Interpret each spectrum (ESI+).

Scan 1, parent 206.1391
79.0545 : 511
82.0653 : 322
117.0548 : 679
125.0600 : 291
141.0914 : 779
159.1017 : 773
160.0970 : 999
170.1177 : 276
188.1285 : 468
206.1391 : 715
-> Likely formula C9H19NO4 ([M+H]+, ion C9H20NO4+). RT 0.4 min.
Fragment ions: 206.1391 = C9H20NO4+ (precursor) | 188.1285 = C9H18NO3+ (loss of H2O) | 170.1177 = C9H16NO2+ (loss of 2 H2O) | 160.0970 = C7H14NO3+ (loss of C2H6O) | 159.1017 = C8H15O3+ (loss of CH5NO) | 141.0914 = C8H13O2+ (loss of CH7NO2) | 125.0600 = C7H9O2+ (loss of C2H11NO2) | 117.0548 = C5H9O3+ (loss of C4H11NO) | 82.0653 = C5H8N+ | 79.0545 = C6H7+
Structure candidates for C9H19NO4 [M+H]+, most likely first: CCOC(=O)CC(O)CC(O)CCN (in silico) (10%) | none of these (90%)

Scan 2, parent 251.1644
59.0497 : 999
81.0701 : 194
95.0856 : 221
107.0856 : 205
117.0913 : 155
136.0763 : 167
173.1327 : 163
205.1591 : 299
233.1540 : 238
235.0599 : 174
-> The ion is C15H23O3+. RT 2.6 min.
Fragment ions: 233.1540 = C15H21O2+ (loss of H2O) | 205.1591 = C14H21O+ (loss of CH2O2) | 173.1327 = C13H17+ (loss of C2H6O3) | 117.0913 = C6H13O2+ | 107.0856 = C8H11+ | 95.0856 = C7H11+ | 81.0701 = C6H9+ | 59.0497 = C3H7O+

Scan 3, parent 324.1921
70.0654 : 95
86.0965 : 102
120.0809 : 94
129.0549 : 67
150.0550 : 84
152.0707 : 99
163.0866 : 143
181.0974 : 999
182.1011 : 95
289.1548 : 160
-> The ion is C16H26N3O4+. RT 2.4 min.
Fragment ions: 289.1548 = C16H21N2O3+ (loss of H2O + NH3) | 181.0974 = C9H13N2O2+ | 163.0866 = C9H11N2O+ | 152.0707 = C8H10NO2+ | 150.0550 = C8H8NO2+ | 129.0549 = C6H9O3+ | 120.0809 = C8H10N+ | 86.0965 = C5H12N+ | 70.0654 = C4H8N+

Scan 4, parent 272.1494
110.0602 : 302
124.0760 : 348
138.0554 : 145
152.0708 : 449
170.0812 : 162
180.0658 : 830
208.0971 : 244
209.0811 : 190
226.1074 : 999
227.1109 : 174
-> Likely formula C13H21NO5 ([M+H]+, ion C13H22NO5+). RT 2.7 min.
Fragment ions: 226.1074 = C11H16NO4+ (loss of C2H6O) | 209.0811 = C11H13O4+ (loss of C2H9NO) | 208.0971 = C11H14NO3+ (loss of C2H8O2) | 170.0812 = C8H12NO3+ | 152.0708 = C8H10NO2+ | 138.0554 = C7H8NO2+ | 124.0760 = C7H10NO+ | 110.0602 = C6H8NO+

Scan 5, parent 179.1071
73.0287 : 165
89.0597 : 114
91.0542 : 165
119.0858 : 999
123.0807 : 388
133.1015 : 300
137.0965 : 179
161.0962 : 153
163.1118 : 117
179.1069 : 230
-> The ion is C11H15O2+. RT 2.7 min.
Fragment ions: 179.1069 = C11H15O2+ (precursor) | 161.0962 = C11H13O+ (loss of H2O) | 137.0965 = C9H13O+ (loss of C2H2O) | 133.1015 = C10H13+ (loss of CH2O2) | 123.0807 = C8H11O+ (loss of C3H4O) | 119.0858 = C9H11+ (loss of C2H4O2) | 91.0542 = C7H7+ (loss of C4H8O2) | 73.0287 = C3H5O2+

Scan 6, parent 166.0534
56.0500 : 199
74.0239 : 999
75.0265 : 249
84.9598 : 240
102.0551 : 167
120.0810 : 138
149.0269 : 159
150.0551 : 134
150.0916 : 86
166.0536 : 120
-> C5H11NO3S, [M+H]+: Methionine sulfoxide or an isomer (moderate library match). CS(=O)CCC(N)C(=O)O. RT 0.3 min.
Fragment ions: 166.0536 = C5H12NO3S+ (precursor) | 149.0269 = C5H9O3S+ (loss of NH3) | 102.0551 = C4H8NO2+ (loss of CH4OS) | 74.0239 = C2H4NO2+ (loss of C3H8OS) | 56.0500 = C3H6N+

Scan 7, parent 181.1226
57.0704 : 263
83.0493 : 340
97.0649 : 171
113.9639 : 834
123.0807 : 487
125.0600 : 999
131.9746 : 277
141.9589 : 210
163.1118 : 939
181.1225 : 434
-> Likely formula C11H16O2 ([M+H]+, ion C11H17O2+). RT 2.6 min.
Fragment ions: 181.1225 = C11H17O2+ (precursor) | 163.1118 = C11H15O+ (loss of H2O) | 125.0600 = C7H9O2+ (loss of C4H8) | 123.0807 = C8H11O+ (loss of C3H6O) | 97.0649 = C6H9O+ (loss of C5H8O) | 83.0493 = C5H7O+ (loss of C6H10O) | 57.0704 = C4H9+

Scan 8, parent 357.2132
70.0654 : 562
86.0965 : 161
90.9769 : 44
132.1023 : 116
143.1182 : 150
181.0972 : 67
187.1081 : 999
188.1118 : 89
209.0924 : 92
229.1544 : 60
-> Likely formula C16H28N4O5 ([M+H]+, ion C16H29N4O5+). RT 1.9 min.
Fragment ions: 229.1544 = C11H21N2O3+ | 209.0924 = C10H13N2O3+ | 187.1081 = C8H15N2O3+ | 181.0972 = C9H13N2O2+ | 143.1182 = C7H15N2O+ | 132.1023 = C6H14NO2+ | 86.0965 = C5H12N+ | 70.0654 = C4H8N+

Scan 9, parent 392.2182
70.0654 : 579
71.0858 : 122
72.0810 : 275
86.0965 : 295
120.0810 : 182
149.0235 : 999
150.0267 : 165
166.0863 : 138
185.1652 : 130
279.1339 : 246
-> Likely formula C20H29N3O5 ([M+H]+, ion C20H30N3O5+). RT 2.4 min.
Fragment ions: 279.1339 = C14H19N2O4+ | 185.1652 = C10H21N2O+ | 166.0863 = C9H12NO2+ | 149.0235 = C8H5O3+ | 120.0810 = C8H10N+ | 86.0965 = C5H12N+ | 72.0810 = C4H10N+ | 71.0858 = C5H11+ | 70.0654 = C4H8N+
Structure candidates for C20H29N3O5 [M+H]+, most likely first: Leu-Pro-Tyr, CC(C)CC(N)C(=O)N1CCCC1C(=O)NC(Cc1ccc(O)cc1)C(=O)O (6%) | Ile-Pro-Tyr, CCC(C)C(N)C(=O)N1CCCC1C(=O)NC(Cc1ccc(O)cc1)C(=O)O (3%) | Leu-Tyr-Pro, CC(C)CC(N)C(=O)NC(Cc1ccc(O)cc1)C(=O)N1CCCC1C(=O)O (3%) | none of these (88%)

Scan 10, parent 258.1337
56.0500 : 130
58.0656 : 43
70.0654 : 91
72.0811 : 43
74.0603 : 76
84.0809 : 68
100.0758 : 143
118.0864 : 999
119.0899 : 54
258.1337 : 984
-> Likely formula C12H19NO5 ([M+H]+, ion C12H20NO5+). Likely class: Phenol ethers. RT 0.5 min.
Fragment ions: 258.1337 = C12H20NO5+ (precursor) | 118.0864 = C5H12NO2+ | 100.0758 = C5H10NO+ | 84.0809 = C5H10N+ | 74.0603 = C3H8NO+ | 72.0811 = C4H10N+ | 70.0654 = C4H8N+ | 58.0656 = C3H8N+ | 56.0500 = C3H6N+

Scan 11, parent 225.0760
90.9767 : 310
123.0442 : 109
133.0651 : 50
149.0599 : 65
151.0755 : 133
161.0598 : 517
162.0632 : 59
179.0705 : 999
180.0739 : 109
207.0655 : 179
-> Likely formula C11H12O5 ([M+H]+, ion C11H13O5+). RT 1.9 min.
Fragment ions: 207.0655 = C11H11O4+ (loss of H2O) | 179.0705 = C10H11O3+ (loss of CH2O2) | 161.0598 = C10H9O2+ (loss of CH2O2 + H2O) | 151.0755 = C9H11O2+ (loss of C2H2O3) | 149.0599 = C9H9O2+ (loss of C2H4O3) | 133.0651 = C9H9O+ (loss of C2H4O4) | 123.0442 = C7H7O2+

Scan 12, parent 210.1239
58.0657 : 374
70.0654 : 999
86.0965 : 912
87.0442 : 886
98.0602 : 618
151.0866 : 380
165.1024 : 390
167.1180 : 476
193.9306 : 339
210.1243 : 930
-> Best ion formula, uncertain: C10H16N3O2+. RT 0.0 min.
Fragment ions: 210.1243 = C10H16N3O2+ (precursor) | 167.1180 = C9H15N2O+ (loss of HNCO) | 165.1024 = C9H13N2O+ (loss of CH3NO) | 151.0866 = C8H11N2O+ (loss of C2H5NO) | 98.0602 = C5H8NO+ | 87.0442 = C4H7O2+ | 86.0965 = C5H12N+ | 70.0654 = C4H8N+ | 58.0657 = C3H8N+

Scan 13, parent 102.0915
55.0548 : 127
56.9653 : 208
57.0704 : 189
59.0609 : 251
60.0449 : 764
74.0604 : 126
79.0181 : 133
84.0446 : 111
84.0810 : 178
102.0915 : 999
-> The ion is C5H12NO+. RT 0.1 min.
Fragment ions: 102.0915 = C5H12NO+ (precursor) | 84.0810 = C5H10N+ (loss of H2O) | 74.0604 = C3H8NO+ (loss of C2H4) | 60.0449 = C2H6NO+ (loss of C3H6) | 57.0704 = C4H9+ (loss of CH3NO) | 55.0548 = C4H7+ (loss of CH5NO)

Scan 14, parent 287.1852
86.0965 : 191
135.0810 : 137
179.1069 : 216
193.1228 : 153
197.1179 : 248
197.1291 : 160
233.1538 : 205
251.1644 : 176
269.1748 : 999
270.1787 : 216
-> C15H27O5+ fits the precursor and fragments; [M+H]+ of C15H26O5. Structure not assigned. RT 2.6 min.
Fragment ions: 269.1748 = C15H25O4+ (loss of H2O) | 251.1644 = C15H23O3+ (loss of 2 H2O) | 233.1538 = C15H21O2+ (loss of 3 H2O) | 197.1179 = C11H17O3+ (loss of C4H10O2) | 193.1228 = C12H17O2+ (loss of C3H10O3) | 135.0810 = C9H11O+

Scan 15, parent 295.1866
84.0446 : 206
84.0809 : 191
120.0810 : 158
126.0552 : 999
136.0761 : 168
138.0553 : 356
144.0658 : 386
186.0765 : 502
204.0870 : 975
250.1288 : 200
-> Likely formula C12H23NO6 ([M+NH4]+, ion C12H27N2O6+). Likely class: Organooxygen compounds. RT 0.5 min.
Fragment ions: 250.1288 = C10H20NO6+ (loss of C2H7N) | 144.0658 = C6H10NO3+ | 138.0553 = C7H8NO2+ | 136.0761 = C8H10NO+ | 126.0552 = C6H8NO2+ | 120.0810 = C8H10N+ | 84.0809 = C5H10N+ | 84.0446 = C4H6NO+
Structure candidates for C12H23NO6 [M+NH4]+, most likely first: CCC(C)OC1OC(CO)C(O)C(O)C1NC(C)=O (9%) | CCCCOC1OC(CO)C(O)C(O)C1NC(C)=O (9%) | tert-Butyl 2-acetamido-2-deoxy-b-glucopyranoside, CC(=O)NC1C(OC(C)(C)C)OC(CO)C(O)C1O (9%) | none of these (73%)

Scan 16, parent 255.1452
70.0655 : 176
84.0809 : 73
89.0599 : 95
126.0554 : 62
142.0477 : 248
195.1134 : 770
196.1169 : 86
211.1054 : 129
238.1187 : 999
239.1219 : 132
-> The ion is C11H19N4O3+. RT 0.7 min.
Fragment ions: 238.1187 = C11H16N3O3+ (loss of NH3) | 195.1134 = C10H15N2O2+ (loss of CH4N2O) | 126.0554 = C6H8NO2+ | 84.0809 = C5H10N+ | 70.0655 = C4H8N+

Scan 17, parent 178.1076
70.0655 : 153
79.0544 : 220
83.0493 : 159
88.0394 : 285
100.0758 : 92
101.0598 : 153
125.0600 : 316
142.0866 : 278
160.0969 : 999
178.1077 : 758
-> Likely formula C7H15NO4 ([M+H]+, ion C7H16NO4+). RT 0.2 min.
Fragment ions: 178.1077 = C7H16NO4+ (precursor) | 160.0969 = C7H14NO3+ (loss of H2O) | 142.0866 = C7H12NO2+ (loss of 2 H2O) | 125.0600 = C7H9O2+ (loss of 2 H2O + NH3) | 101.0598 = C5H9O2+ (loss of C2H7NO2) | 100.0758 = C5H10NO+ (loss of C2H6O3) | 88.0394 = C3H6NO2+ (loss of C4H10O2) | 83.0493 = C5H7O+ (loss of C2H9NO3) | 79.0544 = C6H7+ (loss of CH9NO4) | 70.0655 = C4H8N+

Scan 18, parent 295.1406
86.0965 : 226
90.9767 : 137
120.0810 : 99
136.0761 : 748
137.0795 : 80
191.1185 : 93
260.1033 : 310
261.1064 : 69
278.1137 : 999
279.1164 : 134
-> Formula C13H18N4O4 ([M+H]+), rings plus double bonds: 7. No structure assigned. RT 2.0 min.
Fragment ions: 278.1137 = C13H16N3O4+ (loss of NH3) | 260.1033 = C13H14N3O3+ (loss of H2O + NH3) | 191.1185 = C11H15N2O+ | 136.0761 = C8H10NO+ | 120.0810 = C8H10N+ | 86.0965 = C5H12N+

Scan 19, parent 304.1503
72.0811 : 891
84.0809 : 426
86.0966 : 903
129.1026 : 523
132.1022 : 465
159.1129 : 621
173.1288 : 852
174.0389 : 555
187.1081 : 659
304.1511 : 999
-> Likely formula C12H21N3O6 ([M+H]+, ion C12H22N3O6+). RT 0.4 min.
Fragment ions: 304.1511 = C12H22N3O6+ (precursor) | 187.1081 = C8H15N2O3+ | 173.1288 = C8H17N2O2+ | 159.1129 = C7H15N2O2+ | 132.1022 = C6H14NO2+ | 129.1026 = C6H13N2O+ | 86.0966 = C5H12N+ | 84.0809 = C5H10N+ | 72.0811 = C4H10N+

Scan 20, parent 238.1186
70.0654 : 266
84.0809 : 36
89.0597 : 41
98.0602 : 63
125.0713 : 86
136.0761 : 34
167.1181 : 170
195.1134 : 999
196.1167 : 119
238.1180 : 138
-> The ion is C11H16N3O3+. RT 0.6 min.
Fragment ions: 238.1180 = C11H16N3O3+ (precursor) | 195.1134 = C10H15N2O2+ (loss of HNCO) | 167.1181 = C9H15N2O+ (loss of C2HNO2) | 125.0713 = C6H9N2O+ | 98.0602 = C5H8NO+ | 70.0654 = C4H8N+

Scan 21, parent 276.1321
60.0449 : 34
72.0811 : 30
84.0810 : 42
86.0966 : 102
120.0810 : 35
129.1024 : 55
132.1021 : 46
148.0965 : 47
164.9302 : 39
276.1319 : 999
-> Likely formula C12H19N3O3 ([M+Na]+, ion C12H19N3NaO3+). Another ion of the same compound would help confirm this. RT 1.0 min.
Fragment ions: 276.1319 = C12H19N3NaO3+ (precursor) | 148.0965 = C6H14NO3+ | 132.1021 = C6H14NO2+ | 129.1024 = C6H13N2O+ | 120.0810 = C8H10N+ | 86.0966 = C5H12N+ | 84.0810 = C5H10N+ | 72.0811 = C4H10N+ | 60.0449 = C2H6NO+

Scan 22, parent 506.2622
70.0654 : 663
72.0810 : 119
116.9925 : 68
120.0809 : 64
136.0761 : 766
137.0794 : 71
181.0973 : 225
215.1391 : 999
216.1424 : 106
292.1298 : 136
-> Likely formula C24H35N5O7 ([M+H]+, ion C24H36N5O7+). RT 2.1 min.
Fragment ions: 292.1298 = C14H18N3O4+ | 215.1391 = C10H19N2O3+ | 181.0973 = C9H13N2O2+ | 136.0761 = C8H10NO+ | 120.0809 = C8H10N+ | 116.9925 = C2HN2O4+ | 72.0810 = C4H10N+ | 70.0654 = C4H8N+
Structure candidates for C24H35N5O7 [M+H]+, most likely first: CC(C)C(NC(=O)C1CCCN1C(=O)C(CCC(N)=O)NC(=O)C(N)Cc1ccc(O)cc1)C(=O)O (in silico) (20%) | CC(C)C(NC(=O)C(CCC(N)=O)NC(=O)C(N)Cc1ccc(O)cc1)C(=O)N1CCCC1C(=O)O (4%) | none of these (76%)

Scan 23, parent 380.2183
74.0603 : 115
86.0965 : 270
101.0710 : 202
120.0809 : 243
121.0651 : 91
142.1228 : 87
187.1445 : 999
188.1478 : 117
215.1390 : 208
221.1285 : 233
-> Likely formula C19H29N3O5 ([M+H]+, ion C19H30N3O5+). RT 2.8 min.
Fragment ions: 221.1285 = C12H17N2O2+ | 215.1390 = C10H19N2O3+ | 187.1445 = C9H19N2O2+ | 142.1228 = C8H16NO+ | 121.0651 = C8H9O+ | 120.0809 = C8H10N+ | 101.0710 = C4H9N2O+ | 86.0965 = C5H12N+ | 74.0603 = C3H8NO+
Structure candidates for C19H29N3O5 [M+H]+, most likely first: Thr-Ile-Phe, CCC(C)C(NC(=O)C(N)C(C)O)C(=O)NC(Cc1ccccc1)C(=O)O (44%) | Thr-Leu-Phe, CC(C)CC(NC(=O)C(N)C(C)O)C(=O)NC(Cc1ccccc1)C(=O)O (7%) | none of these (49%)

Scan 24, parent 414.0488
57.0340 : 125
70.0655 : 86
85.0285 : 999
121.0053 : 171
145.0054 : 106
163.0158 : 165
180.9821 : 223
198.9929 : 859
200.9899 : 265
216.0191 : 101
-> The ion is C12H23Cl3NO8+. Likely class: Organooxygen compounds. RT 2.4 min.
Fragment ions: 216.0191 = C6H12Cl2NO3+ | 198.9929 = C6H9Cl2O3+ | 180.9821 = C6H7Cl2O2+ | 163.0158 = C6H8ClO3+ | 145.0054 = C6H6ClO2+ | 121.0053 = C4H6ClO2+ | 85.0285 = C4H5O2+ | 57.0340 = C3H5O+

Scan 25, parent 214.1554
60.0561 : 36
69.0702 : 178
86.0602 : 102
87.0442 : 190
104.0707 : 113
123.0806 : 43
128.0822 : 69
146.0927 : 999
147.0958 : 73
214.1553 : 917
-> Likely formula C10H19N3O2 ([M+H]+, ion C10H20N3O2+). RT 2.2 min.
Fragment ions: 214.1553 = C10H20N3O2+ (precursor) | 146.0927 = C5H12N3O2+ (loss of C5H8) | 128.0822 = C5H10N3O+ (loss of C5H10O) | 123.0806 = C8H11O+ (loss of C2H9N3O) | 104.0707 = C4H10NO2+ | 87.0442 = C4H7O2+ | 86.0602 = C4H8NO+ | 69.0702 = C5H9+
Structure candidates for C10H19N3O2 [M+H]+, most likely first: CC(C)=CCNC(N)=NCCCC(=O)O (21%) | N-(3-carboxypropyl)-N-(3-methyl-2-butenyl) guanidine, CC(C)=CCN(CCCC(=O)O)C(=N)N (10%) | CC(C)=CCOC(=O)CCCN=C(N)N (in silico) (6%) | none of these (63%)

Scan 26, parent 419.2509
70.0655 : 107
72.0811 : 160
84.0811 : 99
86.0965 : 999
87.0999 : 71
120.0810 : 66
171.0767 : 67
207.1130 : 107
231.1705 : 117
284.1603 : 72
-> Likely formula C18H34N4O7 ([M+H]+, ion C18H35N4O7+). RT 2.3 min.
Fragment ions: 284.1603 = C13H22N3O4+ | 231.1705 = C11H23N2O3+ | 207.1130 = C11H15N2O2+ | 171.0767 = C7H11N2O3+ | 120.0810 = C8H10N+ | 86.0965 = C5H12N+ | 84.0811 = C5H10N+ | 72.0811 = C4H10N+ | 70.0655 = C4H8N+
Structure candidates for C18H34N4O7 [M+H]+, most likely first: CC(C)CC(NC(=O)C(CO)NC(=O)C(N)C(C)O)C(=O)NC(C(=O)O)C(C)C (in silico) (6%) | CCC(C)C(NC(=O)C(CO)NC(=O)C(N)C(C)O)C(=O)NC(C(=O)O)C(C)C (in silico) (5%) | none of these (89%)

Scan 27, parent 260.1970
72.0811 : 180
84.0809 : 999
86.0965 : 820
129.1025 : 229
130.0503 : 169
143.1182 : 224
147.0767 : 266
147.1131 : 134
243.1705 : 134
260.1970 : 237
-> Likely formula C12H25N3O3 ([M+H]+, ion C12H26N3O3+). RT 0.4 min.
Fragment ions: 260.1970 = C12H26N3O3+ (precursor) | 243.1705 = C12H23N2O3+ (loss of NH3) | 147.1131 = C6H15N2O2+ | 147.0767 = C5H11N2O3+ | 143.1182 = C7H15N2O+ | 130.0503 = C5H8NO3+ | 129.1025 = C6H13N2O+ | 86.0965 = C5H12N+ | 84.0809 = C5H10N+ | 72.0811 = C4H10N+
Structure candidates for C12H25N3O3 [M+H]+, most likely first: isoleucyl-lysine, CCC(C)C(N)C(=O)NC(CCCCN)C(=O)O (17%) | leucyllysine, CC(C)CC(N)C(=O)NC(CCCCN)C(=O)O (10%) | H-Lys-Leu-OH, CC(C)CC(NC(=O)C(N)CCCCN)C(=O)O (4%) | Lysyl-Isoleucine, CCC(C)C(NC(=O)C(N)CCCCN)C(=O)O (4%) | none of these (65%)

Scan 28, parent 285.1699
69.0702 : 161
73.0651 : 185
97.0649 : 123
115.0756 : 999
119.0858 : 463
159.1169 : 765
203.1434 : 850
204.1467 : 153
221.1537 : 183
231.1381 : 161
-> The ion is C15H25O5+. RT 2.8 min.
Fragment ions: 231.1381 = C15H19O2+ (loss of 3 H2O) | 221.1537 = C14H21O2+ (loss of CH2O2 + H2O) | 203.1434 = C14H19O+ (loss of CH6O4) | 159.1169 = C12H15+ | 119.0858 = C9H11+ | 115.0756 = C6H11O2+ | 97.0649 = C6H9O+ | 73.0651 = C4H9O+ | 69.0702 = C5H9+

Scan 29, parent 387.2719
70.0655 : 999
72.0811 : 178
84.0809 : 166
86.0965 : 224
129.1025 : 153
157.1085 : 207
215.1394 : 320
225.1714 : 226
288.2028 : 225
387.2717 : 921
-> Likely formula C17H34N6O4 ([M+H]+, ion C17H35N6O4+). RT 0.7 min.
Fragment ions: 387.2717 = C17H35N6O4+ (precursor) | 288.2028 = C12H26N5O3+ (loss of C5H9NO) | 225.1714 = C11H21N4O+ | 215.1394 = C10H19N2O3+ | 157.1085 = C6H13N4O+ | 129.1025 = C6H13N2O+ | 86.0965 = C5H12N+ | 84.0809 = C5H10N+ | 72.0811 = C4H10N+ | 70.0655 = C4H8N+

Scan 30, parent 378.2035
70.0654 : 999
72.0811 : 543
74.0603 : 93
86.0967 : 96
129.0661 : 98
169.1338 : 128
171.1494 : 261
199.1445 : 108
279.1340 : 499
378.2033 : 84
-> Likely formula C19H27N3O5 ([M+H]+, ion C19H28N3O5+). RT 2.1 min.
Fragment ions: 378.2033 = C19H28N3O5+ (precursor) | 279.1340 = C14H19N2O4+ (loss of C5H9NO) | 199.1445 = C10H19N2O2+ | 171.1494 = C9H19N2O+ | 169.1338 = C9H17N2O+ | 129.0661 = C5H9N2O2+ | 86.0967 = C5H12N+ | 74.0603 = C3H8NO+ | 72.0811 = C4H10N+ | 70.0654 = C4H8N+

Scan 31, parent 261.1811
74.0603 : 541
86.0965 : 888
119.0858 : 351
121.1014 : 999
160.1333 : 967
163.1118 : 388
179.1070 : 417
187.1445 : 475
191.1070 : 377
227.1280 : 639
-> The ion is C12H25N2O4+. RT 2.7 min.
Fragment ions: 187.1445 = C9H19N2O2+ (loss of C3H6O2) | 179.1070 = C11H15O2+ (loss of CH10N2O2) | 163.1118 = C11H15O+ (loss of CH10N2O3) | 160.1333 = C8H18NO2+ | 121.1014 = C9H13+ | 119.0858 = C9H11+ | 86.0965 = C5H12N+ | 74.0603 = C3H8NO+

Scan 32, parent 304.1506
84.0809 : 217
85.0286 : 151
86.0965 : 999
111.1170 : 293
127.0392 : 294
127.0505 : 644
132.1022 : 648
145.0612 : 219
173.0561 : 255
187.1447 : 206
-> Likely formula C12H21N3O6 ([M+H]+, ion C12H22N3O6+). RT 0.8 min.
Fragment ions: 187.1447 = C9H19N2O2+ | 173.0561 = C6H9N2O4+ | 145.0612 = C5H9N2O3+ | 132.1022 = C6H14NO2+ | 127.0505 = C5H7N2O2+ | 127.0392 = C6H7O3+ | 111.1170 = C8H15+ | 86.0965 = C5H12N+ | 85.0286 = C4H5O2+ | 84.0809 = C5H10N+
Structure candidates for C12H21N3O6 [M+H]+, most likely first: Gly-Asp-Ile, CCC(C)C(NC(=O)C(CC(=O)O)NC(=O)CN)C(=O)O (14%) | Gly-Asp-Leu, CC(C)CC(NC(=O)C(CC(=O)O)NC(=O)CN)C(=O)O (7%) | Asp-Gly-Leu, CC(C)CC(NC(=O)CNC(=O)C(N)CC(=O)O)C(=O)O (4%) | none of these (75%)

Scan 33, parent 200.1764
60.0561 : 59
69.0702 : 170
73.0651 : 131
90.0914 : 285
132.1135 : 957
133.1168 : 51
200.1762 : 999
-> Likely formula C10H21N3O ([M+H]+, ion C10H22N3O+). Likely class: Organonitrogen compounds. RT 2.1 min.
Fragment ions: 200.1762 = C10H22N3O+ (precursor) | 132.1135 = C5H14N3O+ (loss of C5H8) | 90.0914 = C4H12NO+ | 73.0651 = C4H9O+ | 69.0702 = C5H9+
Structure candidates for C10H21N3O [M+H]+, most likely first: CC(C)=CCNC(=N)NCCCCO (in silico) (13%) | CC(C)=CCN(CCCCO)C(=N)N (in silico) (3%) | none of these (84%)

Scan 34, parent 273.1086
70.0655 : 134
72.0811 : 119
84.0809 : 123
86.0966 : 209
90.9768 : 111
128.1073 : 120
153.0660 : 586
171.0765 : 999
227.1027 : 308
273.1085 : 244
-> Likely formula C11H16N2O6 ([M+H]+, ion C11H17N2O6+). RT 0.8 min.
Fragment ions: 273.1085 = C11H17N2O6+ (precursor) | 227.1027 = C10H15N2O4+ (loss of CH2O2) | 171.0765 = C7H11N2O3+ | 153.0660 = C7H9N2O2+ | 128.1073 = C7H14NO+ | 86.0966 = C5H12N+ | 84.0809 = C5H10N+ | 72.0811 = C4H10N+ | 70.0655 = C4H8N+

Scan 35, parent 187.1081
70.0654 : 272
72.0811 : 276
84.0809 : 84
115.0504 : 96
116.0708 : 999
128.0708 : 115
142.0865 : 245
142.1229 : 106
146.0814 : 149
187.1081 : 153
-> Likely formula C8H14N2O3 ([M+H]+, ion C8H15N2O3+). RT 0.3 min.
Fragment ions: 187.1081 = C8H15N2O3+ (precursor) | 146.0814 = C6H12NO3+ (loss of C2H3N) | 142.0865 = C7H12NO2+ (loss of CH3NO) | 128.0708 = C6H10NO2+ (loss of C2H5NO) | 116.0708 = C5H10NO2+ (loss of C3H5NO) | 115.0504 = C4H7N2O2+ (loss of C4H8O) | 84.0809 = C5H10N+ | 72.0811 = C4H10N+ | 70.0654 = C4H8N+
Structure candidates for C8H14N2O3 [M+H]+, most likely first: Alanyl-proline, CC(N)C(=O)N1CCCC1C(=O)O (47%) | 1-[2-(methylamino)acetyl]pyrrolidine-2-carboxylic acid, CNCC(=O)N1CCCC1C(=O)O (4%) | none of these (49%)

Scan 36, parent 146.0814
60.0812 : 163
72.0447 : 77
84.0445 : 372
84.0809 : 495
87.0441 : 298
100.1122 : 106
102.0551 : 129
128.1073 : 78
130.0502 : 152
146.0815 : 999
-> The ion is C6H12NO3+. RT 0.3 min.
Fragment ions: 146.0815 = C6H12NO3+ (precursor) | 130.0502 = C5H8NO3+ (loss of CH4) | 102.0551 = C4H8NO2+ (loss of C2H4O) | 87.0441 = C4H7O2+ (loss of C2H5NO) | 84.0809 = C5H10N+ (loss of CH2O3) | 84.0445 = C4H6NO+ (loss of C2H6O2) | 72.0447 = C3H6NO+ (loss of C3H6O2) | 60.0812 = C3H10N+ (loss of C3H2O3)

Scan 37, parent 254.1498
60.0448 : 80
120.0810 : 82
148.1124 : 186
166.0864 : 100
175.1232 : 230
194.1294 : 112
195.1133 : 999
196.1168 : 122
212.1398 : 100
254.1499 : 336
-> The ion is C12H20N3O3+. RT 0.9 min.
Fragment ions: 254.1499 = C12H20N3O3+ (precursor) | 212.1398 = C10H18N3O2+ (loss of C2H2O) | 195.1133 = C10H15N2O2+ (loss of C2H5NO) | 194.1294 = C10H16N3O+ (loss of C2H4O2) | 175.1232 = C11H15N2+ (loss of CH5NO3) | 166.0864 = C9H12NO2+ (loss of C3H8N2O) | 148.1124 = C10H14N+ | 120.0810 = C8H10N+ | 60.0448 = C2H6NO+

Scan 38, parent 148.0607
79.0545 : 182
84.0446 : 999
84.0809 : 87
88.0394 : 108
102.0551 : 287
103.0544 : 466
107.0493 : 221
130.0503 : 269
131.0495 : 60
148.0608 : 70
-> The ion is C5H10NO4+. Likely class: Carboxylic acids and derivatives. May be an in-source fragment. RT 0.5 min.
Fragment ions: 148.0608 = C5H10NO4+ (precursor) | 130.0503 = C5H8NO3+ (loss of H2O) | 102.0551 = C4H8NO2+ (loss of CH2O2) | 88.0394 = C3H6NO2+ (loss of C2H4O2) | 84.0446 = C4H6NO+ (loss of CH2O2 + H2O)
